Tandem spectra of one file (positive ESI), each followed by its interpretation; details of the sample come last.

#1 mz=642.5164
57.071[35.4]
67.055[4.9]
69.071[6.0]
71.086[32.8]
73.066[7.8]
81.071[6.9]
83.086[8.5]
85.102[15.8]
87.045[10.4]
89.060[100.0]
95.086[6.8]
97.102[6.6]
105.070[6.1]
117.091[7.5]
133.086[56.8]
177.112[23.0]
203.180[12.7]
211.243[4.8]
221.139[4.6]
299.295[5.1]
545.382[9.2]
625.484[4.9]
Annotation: Ion C33H72NO10+, likely [M+NH4]+ of C33H68O10; structure open. Energy setting: 27.5.
Possible structures for C33H68O10 [M+NH4]+ (probability): 30% CCCCCCCCCCCCCCCOCCOCCOCCOCCOCCOCCOCCOCCOCCO; 70% not listed

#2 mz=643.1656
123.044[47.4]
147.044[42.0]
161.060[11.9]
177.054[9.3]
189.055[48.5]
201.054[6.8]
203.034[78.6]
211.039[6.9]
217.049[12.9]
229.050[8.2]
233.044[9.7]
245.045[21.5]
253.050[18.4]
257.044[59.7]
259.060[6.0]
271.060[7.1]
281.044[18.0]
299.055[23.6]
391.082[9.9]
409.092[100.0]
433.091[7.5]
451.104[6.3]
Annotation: Ion C31H31O15+, likely [M+H]+ of C31H30O15; structure open. Energy setting: 27.5.

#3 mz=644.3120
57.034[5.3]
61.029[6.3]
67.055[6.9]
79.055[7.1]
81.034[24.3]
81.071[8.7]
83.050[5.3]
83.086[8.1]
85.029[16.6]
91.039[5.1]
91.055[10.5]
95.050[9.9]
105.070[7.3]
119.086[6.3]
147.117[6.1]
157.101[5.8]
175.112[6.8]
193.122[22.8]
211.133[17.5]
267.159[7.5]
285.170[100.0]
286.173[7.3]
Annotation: Ion C27H50NO16+, likely [M+NH4]+ of C27H46O16; structure open. Energy setting: 27.5.

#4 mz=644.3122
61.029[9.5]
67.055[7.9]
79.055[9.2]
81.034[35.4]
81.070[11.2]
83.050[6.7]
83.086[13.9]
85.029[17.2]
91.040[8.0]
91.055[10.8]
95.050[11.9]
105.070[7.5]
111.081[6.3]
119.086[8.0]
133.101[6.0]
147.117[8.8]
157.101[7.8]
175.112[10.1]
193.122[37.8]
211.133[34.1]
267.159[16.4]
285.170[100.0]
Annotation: Peaks explained: 285.170 C15H25O5+, 211.133 C12H19O3+, 193.122 C12H17O2+, 81.034 C5H5O+. Ion C27H50NO16+, likely [M+NH4]+ of C27H46O16; structure open. Energy setting: 27.5.

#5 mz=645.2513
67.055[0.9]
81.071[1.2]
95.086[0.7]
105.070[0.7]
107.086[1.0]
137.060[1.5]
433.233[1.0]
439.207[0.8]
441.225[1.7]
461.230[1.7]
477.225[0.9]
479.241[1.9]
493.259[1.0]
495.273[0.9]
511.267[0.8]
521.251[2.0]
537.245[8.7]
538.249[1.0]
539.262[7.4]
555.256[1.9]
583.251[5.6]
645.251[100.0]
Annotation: Ion C31H42NaO13+, likely [M+Na]+ of C31H42O13; structure open. Energy setting: 27.5.

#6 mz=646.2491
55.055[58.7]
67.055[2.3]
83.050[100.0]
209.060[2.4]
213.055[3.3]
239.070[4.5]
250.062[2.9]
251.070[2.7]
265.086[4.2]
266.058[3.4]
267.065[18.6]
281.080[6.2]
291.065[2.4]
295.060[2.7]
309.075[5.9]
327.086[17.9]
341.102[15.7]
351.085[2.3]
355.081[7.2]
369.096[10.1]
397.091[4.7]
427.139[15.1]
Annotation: Peaks explained: 267.065 C16H11O4+, 83.050 C5H7O+, 55.055 C4H7+. Ion C32H40NO13+, likely [M+NH4]+ of C32H36O13; structure open. Energy setting: 27.5.
Possible structures for C32H36O13 [M+NH4]+ (probability): 26% CC=C(C)C(=O)OC1c2cc3c(c4c2C2(CO4)C(=CC(=O)OC)C(OC(=O)C(C)=CC)C(C)(OC2(O)C(=O)OC)C1C)OCO3; 74% not listed

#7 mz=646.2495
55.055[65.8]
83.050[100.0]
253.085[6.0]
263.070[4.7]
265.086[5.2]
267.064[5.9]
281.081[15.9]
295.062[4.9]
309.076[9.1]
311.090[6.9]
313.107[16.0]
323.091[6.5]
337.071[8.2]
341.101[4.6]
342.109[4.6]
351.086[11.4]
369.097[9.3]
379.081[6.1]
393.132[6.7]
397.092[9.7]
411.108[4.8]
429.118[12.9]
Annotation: Ion C32H40NO13+, likely [M+NH4]+ of C32H36O13; structure open. Energy setting: 27.5.
Possible structures for C32H36O13 [M+NH4]+ (probability): 26% CC=C(C)C(=O)OC1c2cc3c(c4c2C2(CO4)C(=CC(=O)OC)C(OC(=O)C(C)=CC)C(C)(OC2(O)C(=O)OC)C1C)OCO3; 74% not listed

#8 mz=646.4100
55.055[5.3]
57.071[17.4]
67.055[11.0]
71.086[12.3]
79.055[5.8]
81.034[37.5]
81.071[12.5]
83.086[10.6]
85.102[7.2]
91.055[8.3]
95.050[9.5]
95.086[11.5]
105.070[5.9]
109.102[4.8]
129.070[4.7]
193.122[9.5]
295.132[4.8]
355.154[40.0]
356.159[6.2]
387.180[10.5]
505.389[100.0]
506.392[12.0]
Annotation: Main product ions: 505.389 C31H53O5+, 355.154 C21H23O5+, 81.034 C5H5O+. Ion C33H61NO9P+, likely [M+H]+ of C33H60NO9P; structure open. Energy setting: 27.5.
Possible structures for C33H60NO9P [M+H]+ (probability): 13% CCCCCCCCCCCCCCCC(=O)OCC(COP(=O)(O)OCCN)OC(=O)CCCCCCCc1ccco1 (in silico); 87% not listed

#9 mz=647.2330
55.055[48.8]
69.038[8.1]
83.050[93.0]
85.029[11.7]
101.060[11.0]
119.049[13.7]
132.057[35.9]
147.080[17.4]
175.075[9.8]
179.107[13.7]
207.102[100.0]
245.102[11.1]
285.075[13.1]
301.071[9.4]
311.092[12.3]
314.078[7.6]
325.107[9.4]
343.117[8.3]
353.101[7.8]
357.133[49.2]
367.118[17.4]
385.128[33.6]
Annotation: Ion formula C32H39O14+; adduct and structure open. Energy setting: 27.5.

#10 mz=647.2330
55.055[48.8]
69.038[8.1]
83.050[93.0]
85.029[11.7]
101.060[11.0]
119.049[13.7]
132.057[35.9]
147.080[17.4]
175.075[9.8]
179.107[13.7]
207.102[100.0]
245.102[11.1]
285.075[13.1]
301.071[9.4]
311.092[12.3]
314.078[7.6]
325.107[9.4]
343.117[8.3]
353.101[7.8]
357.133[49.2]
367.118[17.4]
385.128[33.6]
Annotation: Ion formula C32H39O14+; adduct and structure open. Energy setting: 27.5.

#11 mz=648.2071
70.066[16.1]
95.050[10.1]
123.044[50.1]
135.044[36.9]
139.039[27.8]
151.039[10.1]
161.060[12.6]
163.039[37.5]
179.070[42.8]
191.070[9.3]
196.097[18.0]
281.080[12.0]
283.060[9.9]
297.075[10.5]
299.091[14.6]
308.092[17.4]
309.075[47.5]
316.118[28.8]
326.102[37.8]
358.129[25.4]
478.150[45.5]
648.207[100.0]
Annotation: Ion C34H34NO12+, likely [M+H]+ of C34H33NO12; structure open. Energy setting: 27.5.

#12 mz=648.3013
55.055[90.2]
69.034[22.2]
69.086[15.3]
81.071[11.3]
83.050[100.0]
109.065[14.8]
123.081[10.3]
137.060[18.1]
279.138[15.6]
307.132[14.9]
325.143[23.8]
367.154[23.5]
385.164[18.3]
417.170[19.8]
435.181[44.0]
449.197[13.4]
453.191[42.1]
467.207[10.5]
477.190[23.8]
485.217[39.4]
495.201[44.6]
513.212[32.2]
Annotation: Assigned ions: 83.050 C5H7O+, 55.055 C4H7+. Ion C33H46NO12+, likely [M+NH4]+ of C33H42O12; structure open. Energy setting: 27.5.

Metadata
Species named by the depositors: Schisandra chinensis
Instrument: Q Exactive
Project: Reference metabolome of Schisandra chinensis, several tissues, redundant spectra removed
